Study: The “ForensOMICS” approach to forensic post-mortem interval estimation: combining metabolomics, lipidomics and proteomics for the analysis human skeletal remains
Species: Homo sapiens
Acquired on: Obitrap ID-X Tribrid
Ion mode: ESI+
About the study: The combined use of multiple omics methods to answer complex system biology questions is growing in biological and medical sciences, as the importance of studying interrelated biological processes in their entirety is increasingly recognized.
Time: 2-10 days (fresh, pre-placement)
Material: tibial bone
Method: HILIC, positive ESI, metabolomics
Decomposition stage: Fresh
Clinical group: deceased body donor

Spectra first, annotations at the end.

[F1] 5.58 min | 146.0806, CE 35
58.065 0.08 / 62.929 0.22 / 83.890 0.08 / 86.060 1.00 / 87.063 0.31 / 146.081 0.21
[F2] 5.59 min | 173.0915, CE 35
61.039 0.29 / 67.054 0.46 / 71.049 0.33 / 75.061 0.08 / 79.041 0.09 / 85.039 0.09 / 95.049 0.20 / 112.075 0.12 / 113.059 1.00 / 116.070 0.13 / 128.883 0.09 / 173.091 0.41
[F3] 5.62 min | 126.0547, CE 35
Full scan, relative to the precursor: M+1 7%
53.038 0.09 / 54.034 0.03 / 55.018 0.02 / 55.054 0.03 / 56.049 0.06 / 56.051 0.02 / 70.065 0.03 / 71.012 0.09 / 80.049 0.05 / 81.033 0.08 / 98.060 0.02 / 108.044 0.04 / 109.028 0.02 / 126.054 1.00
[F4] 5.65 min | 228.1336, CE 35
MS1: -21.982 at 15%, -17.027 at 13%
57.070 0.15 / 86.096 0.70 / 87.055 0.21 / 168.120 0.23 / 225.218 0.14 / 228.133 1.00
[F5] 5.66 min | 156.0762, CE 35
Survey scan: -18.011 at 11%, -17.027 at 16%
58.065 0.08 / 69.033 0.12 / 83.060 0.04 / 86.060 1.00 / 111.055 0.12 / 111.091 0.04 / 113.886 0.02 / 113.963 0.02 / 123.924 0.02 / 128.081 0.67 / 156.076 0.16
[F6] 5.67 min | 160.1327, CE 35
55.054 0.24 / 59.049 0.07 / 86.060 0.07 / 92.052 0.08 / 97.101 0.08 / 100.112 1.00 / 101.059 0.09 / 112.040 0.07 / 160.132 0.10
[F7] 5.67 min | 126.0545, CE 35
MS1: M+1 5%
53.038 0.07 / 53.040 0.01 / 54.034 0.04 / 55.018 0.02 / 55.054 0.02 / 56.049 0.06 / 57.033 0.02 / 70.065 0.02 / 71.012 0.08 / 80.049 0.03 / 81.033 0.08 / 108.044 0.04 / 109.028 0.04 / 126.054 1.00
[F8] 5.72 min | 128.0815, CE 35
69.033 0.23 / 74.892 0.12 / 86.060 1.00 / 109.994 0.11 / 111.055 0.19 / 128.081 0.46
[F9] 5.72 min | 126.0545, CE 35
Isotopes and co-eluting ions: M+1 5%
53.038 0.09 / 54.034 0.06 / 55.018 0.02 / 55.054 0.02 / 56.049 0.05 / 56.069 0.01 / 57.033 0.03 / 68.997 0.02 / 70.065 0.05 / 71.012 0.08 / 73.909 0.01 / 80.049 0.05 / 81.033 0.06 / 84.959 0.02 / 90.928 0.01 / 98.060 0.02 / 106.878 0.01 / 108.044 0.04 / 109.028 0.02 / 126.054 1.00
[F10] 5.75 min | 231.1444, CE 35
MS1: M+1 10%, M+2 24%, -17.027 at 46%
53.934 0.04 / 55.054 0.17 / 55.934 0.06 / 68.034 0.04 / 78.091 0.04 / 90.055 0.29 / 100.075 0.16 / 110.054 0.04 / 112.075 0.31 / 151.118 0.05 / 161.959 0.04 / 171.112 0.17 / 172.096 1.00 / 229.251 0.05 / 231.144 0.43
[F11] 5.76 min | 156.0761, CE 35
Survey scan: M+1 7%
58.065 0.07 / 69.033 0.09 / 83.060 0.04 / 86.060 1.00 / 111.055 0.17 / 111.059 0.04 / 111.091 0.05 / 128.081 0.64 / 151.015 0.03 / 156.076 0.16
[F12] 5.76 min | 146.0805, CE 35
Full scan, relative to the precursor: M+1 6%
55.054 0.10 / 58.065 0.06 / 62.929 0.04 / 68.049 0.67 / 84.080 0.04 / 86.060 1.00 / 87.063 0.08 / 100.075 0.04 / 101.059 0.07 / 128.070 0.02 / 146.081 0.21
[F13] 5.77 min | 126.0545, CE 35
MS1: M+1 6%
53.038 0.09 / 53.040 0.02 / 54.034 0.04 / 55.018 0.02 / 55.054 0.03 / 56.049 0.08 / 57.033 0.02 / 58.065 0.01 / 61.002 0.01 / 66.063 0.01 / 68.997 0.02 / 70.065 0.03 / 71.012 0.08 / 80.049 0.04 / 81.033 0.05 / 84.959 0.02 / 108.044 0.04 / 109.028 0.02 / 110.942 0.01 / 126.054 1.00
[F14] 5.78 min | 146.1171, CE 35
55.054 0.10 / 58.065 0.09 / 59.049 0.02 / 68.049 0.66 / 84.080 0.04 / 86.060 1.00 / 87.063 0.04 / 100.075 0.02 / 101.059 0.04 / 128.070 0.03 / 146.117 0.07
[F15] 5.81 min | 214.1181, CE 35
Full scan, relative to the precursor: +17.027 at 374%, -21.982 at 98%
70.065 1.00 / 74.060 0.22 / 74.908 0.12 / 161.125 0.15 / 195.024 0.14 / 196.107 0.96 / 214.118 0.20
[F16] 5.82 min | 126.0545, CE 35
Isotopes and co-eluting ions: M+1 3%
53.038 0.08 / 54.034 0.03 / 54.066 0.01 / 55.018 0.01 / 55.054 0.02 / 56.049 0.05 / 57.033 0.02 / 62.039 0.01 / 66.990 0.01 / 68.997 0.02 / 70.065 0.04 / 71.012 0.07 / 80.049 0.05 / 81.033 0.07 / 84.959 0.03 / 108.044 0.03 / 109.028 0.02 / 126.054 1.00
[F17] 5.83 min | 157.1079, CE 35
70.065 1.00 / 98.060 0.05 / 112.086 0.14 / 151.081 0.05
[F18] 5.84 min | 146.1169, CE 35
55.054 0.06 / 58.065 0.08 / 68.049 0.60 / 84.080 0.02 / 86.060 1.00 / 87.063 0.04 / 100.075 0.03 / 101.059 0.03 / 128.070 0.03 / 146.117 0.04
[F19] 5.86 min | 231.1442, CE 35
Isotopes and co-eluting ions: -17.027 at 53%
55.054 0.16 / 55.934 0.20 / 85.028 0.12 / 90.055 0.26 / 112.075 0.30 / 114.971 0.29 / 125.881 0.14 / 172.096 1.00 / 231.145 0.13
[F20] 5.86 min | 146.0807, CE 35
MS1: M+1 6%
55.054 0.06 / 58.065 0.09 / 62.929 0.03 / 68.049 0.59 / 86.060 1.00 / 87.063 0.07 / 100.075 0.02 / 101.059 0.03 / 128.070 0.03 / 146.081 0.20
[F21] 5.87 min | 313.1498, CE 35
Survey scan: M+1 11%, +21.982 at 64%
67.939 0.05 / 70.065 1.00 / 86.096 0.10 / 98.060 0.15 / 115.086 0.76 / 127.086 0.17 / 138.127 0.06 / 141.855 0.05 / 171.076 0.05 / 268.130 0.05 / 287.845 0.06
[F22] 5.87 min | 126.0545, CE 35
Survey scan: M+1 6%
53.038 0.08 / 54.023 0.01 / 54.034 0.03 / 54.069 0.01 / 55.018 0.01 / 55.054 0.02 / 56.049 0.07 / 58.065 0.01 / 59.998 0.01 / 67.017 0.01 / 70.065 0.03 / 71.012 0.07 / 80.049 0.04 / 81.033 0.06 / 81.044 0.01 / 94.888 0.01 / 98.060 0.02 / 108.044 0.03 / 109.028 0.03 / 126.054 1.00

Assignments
F1 (146.0806): Likely formula C6H11NO3 ([M+H]+, ion C6H12NO3+).
Peak assignments: 58.065: C3H8N+ | 86.060: C4H8NO+ | 146.081: C6H12NO3+ precursor
F2 (173.0915): Likely formula C7H12N2O3 ([M+H]+, ion C7H13N2O3+).
Peak assignments: 67.054: C5H7+ | 71.049: C4H7O+ | 85.039: C3H5N2O+ | 95.049: C6H7O+ | 112.075: C6H10NO+ | 113.059: C6H9O2+ | 116.070: C5H10NO2+ | 173.091: C7H13N2O3+ precursor
F3 (126.0547): Likely formula C6H7NO2 ([M+H]+, ion C6H8NO2+).
Peak assignments: 53.038: C4H5+ | 54.034: C3H4N+ | 55.018: C3H3O+ | 55.054: C4H7+ | 56.049: C3H6N+ | 70.065: C4H8N+ | 71.012: C3H3O2+ | 80.049: C5H6N+ | 81.033: C5H5O+ | 98.060: C5H8NO+ | 108.044: C6H6NO+ | 109.028: C6H5O2+ | 126.054: C6H8NO2+ precursor
Chance of each structure for C6H7NO2 [M+H]+: 2-methyl-4H-1,4-oxazepin-5-one, CC1=CNC(=O)C=CO1 0.06 | Cc1occc(=O)c1N (in silico) 0.04 | Cc1c(N)occc1=O (in silico) 0.03 | something else 0.87
F4 (228.1336): Ion formula C10H18N3O3+; adduct and structure open. This ion alone may not settle the call.
Peak assignments: 57.070: C4H9+ | 86.096: C5H12N+ | 87.055: C3H7N2O+ | 228.133: C10H18N3O3+ precursor
F5 (156.0762): Ion formula C6H10N3O2+; adduct and structure open.
Peak assignments: 58.065: C3H8N+ | 69.033: C4H5O+ | 83.060: C4H7N2+ | 86.060: C4H8NO+ | 111.055: C5H7N2O+ | 128.081: C5H10N3O+ | 156.076: C6H10N3O2+ precursor
F6 (160.1327): Ion formula C8H18NO2+; adduct and structure open.
Peak assignments: 55.054: C4H7+ | 59.049: C3H7O+ | 86.060: C4H8NO+ | 97.101: C7H13+ | 100.112: C6H14N+ | 101.059: C5H9O2+ | 160.132: C8H18NO2+ precursor
F7 (126.0545): Ion formula C6H8NO2+; adduct and structure open.
Peak assignments: 53.038: C4H5+ | 54.034: C3H4N+ | 55.018: C3H3O+ | 55.054: C4H7+ | 56.049: C3H6N+ | 57.033: C3H5O+ | 70.065: C4H8N+ | 71.012: C3H3O2+ | 80.049: C5H6N+ | 81.033: C5H5O+ | 108.044: C6H6NO+ | 109.028: C6H5O2+ | 126.054: C6H8NO2+ precursor
F8 (128.0815): Ion formula C5H10N3O+; adduct and structure open.
Peak assignments: 69.033: C4H5O+ | 86.060: C4H8NO+ | 111.055: C5H7N2O+ | 128.081: C5H10N3O+ precursor
F9 (126.0545): Ion formula C6H8NO2+; adduct and structure open.
Peak assignments: 53.038: C4H5+ | 54.034: C3H4N+ | 55.018: C3H3O+ | 55.054: C4H7+ | 56.049: C3H6N+ | 57.033: C3H5O+ | 68.997: C3HO2+ | 70.065: C4H8N+ | 71.012: C3H3O2+ | 80.049: C5H6N+ | 81.033: C5H5O+ | 98.060: C5H8NO+ | 108.044: C6H6NO+ | 109.028: C6H5O2+ | 126.054: C6H8NO2+ precursor
F10 (231.1444): Likely formula C9H18N4O3 ([M+H]+, ion C9H19N4O3+).
Peak assignments: 55.054: C4H7+ | 90.055: C3H8NO2+ | 100.075: C5H10NO+ | 112.075: C6H10NO+ | 151.118: C4H15N4O2+ | 171.112: C8H15N2O2+ | 172.096: C8H14NO3+ | 231.144: C9H19N4O3+ precursor
Chance of each structure for C9H18N4O3 [M+H]+: COC(=O)CNC(=O)CCCCN=C(N)N (in silico) 0.09 | NC(N)=NCCCCC(=O)NCCC(=O)O (in silico) 0.08 | something else 0.83
F11 (156.0761): Ion formula C6H10N3O2+; adduct and structure open.
Peak assignments: 58.065: C3H8N+ | 69.033: C4H5O+ | 86.060: C4H8NO+ | 111.055: C5H7N2O+ | 128.081: C5H10N3O+ | 156.076: C6H10N3O2+ precursor
F12 (146.0805): Likely formula C6H11NO3 ([M+H]+, ion C6H12NO3+).
Peak assignments: 55.054: C4H7+ | 58.065: C3H8N+ | 68.049: C4H6N+ | 86.060: C4H8NO+ | 100.075: C5H10NO+ | 101.059: C5H9O2+ | 146.081: C6H12NO3+ precursor
Chance of each structure for C6H11NO3 [M+H]+: COC(=O)C1CC(O)CN1 0.43 | something else 0.57
F13 (126.0545): Ion formula C6H8NO2+; adduct and structure open.
Peak assignments: 53.038: C4H5+ | 54.034: C3H4N+ | 55.018: C3H3O+ | 55.054: C4H7+ | 56.049: C3H6N+ | 57.033: C3H5O+ | 68.997: C3HO2+ | 70.065: C4H8N+ | 71.012: C3H3O2+ | 80.049: C5H6N+ | 81.033: C5H5O+ | 108.044: C6H6NO+ | 109.028: C6H5O2+ | 126.054: C6H8NO2+ precursor
F14 (146.1171): Ion formula C7H16NO2+; adduct and structure open.
Peak assignments: 55.054: C4H7+ | 58.065: C3H8N+ | 68.049: C4H6N+ | 84.080: C5H10N+ | 86.060: C4H8NO+ | 146.117: C7H16NO2+ precursor
F15 (214.1181): Ion formula C9H16N3O3+; adduct and structure open.
Peak assignments: 70.065: C4H8N+ | 74.060: C3H8NO+ | 196.107: C9H14N3O2+ | 214.118: C9H16N3O3+ precursor
F16 (126.0545): Ion formula C6H8NO2+; adduct and structure open.
Peak assignments: 53.038: C4H5+ | 54.034: C3H4N+ | 55.018: C3H3O+ | 55.054: C4H7+ | 56.049: C3H6N+ | 57.033: C3H5O+ | 68.997: C3HO2+ | 70.065: C4H8N+ | 71.012: C3H3O2+ | 80.049: C5H6N+ | 81.033: C5H5O+ | 108.044: C6H6NO+ | 109.028: C6H5O2+ | 126.054: C6H8NO2+ precursor
F17 (157.1079): Ion formula C6H13N4O+; adduct and structure open. Likely class: Carboxylic acids and derivatives.
Peak assignments: 70.065: C4H8N+ | 98.060: C5H8NO+ | 112.086: C5H10N3+
Chance of each structure: Arginine, NC(N)=NCCCC(N)C(=O)O as [M+H-H2O]+ 0.30 | 1-carbamimidoylpyrrolidine-2-carboxamide, N=C(N)N1CCCC1C(N)=O as [M+H]+ 0.08 | 2-(2-oxopiperidin-3-yl)guanidine, NC(N)=NC1CCCNC1=O as [M+H]+ 0.06 | 3-amino-2-oxopiperidine-1-carboximidamide, N=C(N)N1CCCC(N)C1=O as [M+H]+ 0.05 | something else 0.51
F18 (146.1169): Ion formula C7H16NO2+; adduct and structure open.
Peak assignments: 55.054: C4H7+ | 58.065: C3H8N+ | 68.049: C4H6N+ | 86.060: C4H8NO+ | 146.117: C7H16NO2+ precursor
F19 (231.1442): Likely formula C9H18N4O3 ([M+H]+, ion C9H19N4O3+). Likely class: Carboxylic acids and derivatives.
Peak assignments: 55.054: C4H7+ | 85.028: C4H5O2+ | 90.055: C3H8NO2+ | 112.075: C6H10NO+ | 172.096: C8H14NO3+ | 231.145: C9H19N4O3+ precursor
Chance of each structure for C9H18N4O3 [M+H]+: COC(=O)CNC(=O)CCCCN=C(N)N (in silico) 0.09 | NC(N)=NCCCCC(=O)NCCC(=O)O (in silico) 0.08 | something else 0.83
F20 (146.0807): Likely formula C6H11NO3 ([M+H]+, ion C6H12NO3+).
Peak assignments: 55.054: C4H7+ | 58.065: C3H8N+ | 68.049: C4H6N+ | 86.060: C4H8NO+ | 146.081: C6H12NO3+ precursor
Chance of each structure for C6H11NO3 [M+H]+: COC(=O)C1CC(O)CN1 0.43 | something else 0.57
F21 (313.1498): Likely formula C13H20N4O5 ([M+H]+, ion C13H21N4O5+).
Peak assignments: 70.065: C4H8N+ | 86.096: C5H12N+ | 98.060: C5H8NO+ | 115.086: C5H11N2O+ | 127.086: C6H11N2O+ | 138.127: C9H16N+ | 171.076: C7H11N2O3+
F22 (126.0545): Ion formula C6H8NO2+; adduct and structure open. Possibly formed in the source.
Peak assignments: 53.038: C4H5+ | 54.034: C3H4N+ | 55.018: C3H3O+ | 55.054: C4H7+ | 56.049: C3H6N+ | 67.017: C4H3O+ | 70.065: C4H8N+ | 71.012: C3H3O2+ | 80.049: C5H6N+ | 81.033: C5H5O+ | 98.060: C5H8NO+ | 108.044: C6H6NO+ | 109.028: C6H5O2+ | 126.054: C6H8NO2+ precursor
